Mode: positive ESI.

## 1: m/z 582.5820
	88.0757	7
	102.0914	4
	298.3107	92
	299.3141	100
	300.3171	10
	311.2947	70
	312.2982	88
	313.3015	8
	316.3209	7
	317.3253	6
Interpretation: Unassigned. RT = 10.4 min Collision energy 35.

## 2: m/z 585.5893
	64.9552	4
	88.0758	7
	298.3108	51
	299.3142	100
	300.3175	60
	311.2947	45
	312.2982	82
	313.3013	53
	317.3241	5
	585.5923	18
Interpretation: Not annotated. RT = 10.4 min Collision energy 35.

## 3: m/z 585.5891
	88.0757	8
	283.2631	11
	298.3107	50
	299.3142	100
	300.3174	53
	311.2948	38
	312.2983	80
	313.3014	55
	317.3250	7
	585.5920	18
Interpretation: Not annotated. RT = 10.4 min Collision energy 35.

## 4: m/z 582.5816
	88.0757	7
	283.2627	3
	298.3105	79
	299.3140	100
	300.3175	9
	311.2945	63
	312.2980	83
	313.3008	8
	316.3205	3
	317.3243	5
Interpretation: No confident match or formula. RT = 10.4 min Collision energy 35.

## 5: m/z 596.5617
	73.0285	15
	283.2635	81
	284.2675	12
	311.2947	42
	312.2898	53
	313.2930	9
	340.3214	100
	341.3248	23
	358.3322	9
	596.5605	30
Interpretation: The ion is C37H74NO4+. RT = 10.5 min Collision energy 35.
Peaks: m/z 73.0285 C3H5O2+ | m/z 283.2635 C18H35O2+ | m/z 311.2947 C20H39O2+ | m/z 312.2898 C19H38NO2+ | m/z 340.3214 C21H42NO2+ | m/z 358.3322 C21H44NO3+ | m/z 596.5605 precursor

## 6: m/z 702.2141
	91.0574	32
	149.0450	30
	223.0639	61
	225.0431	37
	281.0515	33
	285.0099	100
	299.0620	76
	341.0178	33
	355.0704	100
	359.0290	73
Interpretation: No confident match or formula. RT = 10.6 min Collision energy 35.

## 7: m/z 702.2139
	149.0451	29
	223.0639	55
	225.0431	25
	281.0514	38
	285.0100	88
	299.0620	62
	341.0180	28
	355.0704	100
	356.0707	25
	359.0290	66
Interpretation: Unassigned. RT = 10.7 min Collision energy 35.

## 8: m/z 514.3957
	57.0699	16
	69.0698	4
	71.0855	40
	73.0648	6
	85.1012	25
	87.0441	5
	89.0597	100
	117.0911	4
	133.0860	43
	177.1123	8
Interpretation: Ion C25H56NO9+, likely [M+NH4]+ of C25H52O9; structure open. Class: Organooxygen compounds. RT = 10.7 min Collision energy 35.
Peaks: m/z 57.0699 C4H9+ | m/z 69.0698 C5H9+ | m/z 71.0855 C5H11+ | m/z 73.0648 C4H9O+ | m/z 85.1012 C6H13+ | m/z 87.0441 C4H7O2+ | m/z 89.0597 C4H9O2+ | m/z 117.0911 C6H13O2+ | m/z 133.0860 C6H13O3+ | m/z 177.1123 C8H17O4+
Structure candidates for C25H52O9 [M+NH4]+, most likely first: CCCCCCCCCOCCOCCOCCOCCOCCOCCOCCOCCO 0.46 | CC(C)CCCCCCOCCOCCOCCOCCOCCOCCOCCOCCO (in silico) 0.03 | something else 0.51

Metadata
Instrument: Thermo Orbitrap Exploris 480
This injection: run type: pooled QC; material: Urine; chromatography: Reversed phase; ACQUITY UPLC HSS C18 (100 x 2.1mm,1.8um); sample source: Solvent Mixture
Title: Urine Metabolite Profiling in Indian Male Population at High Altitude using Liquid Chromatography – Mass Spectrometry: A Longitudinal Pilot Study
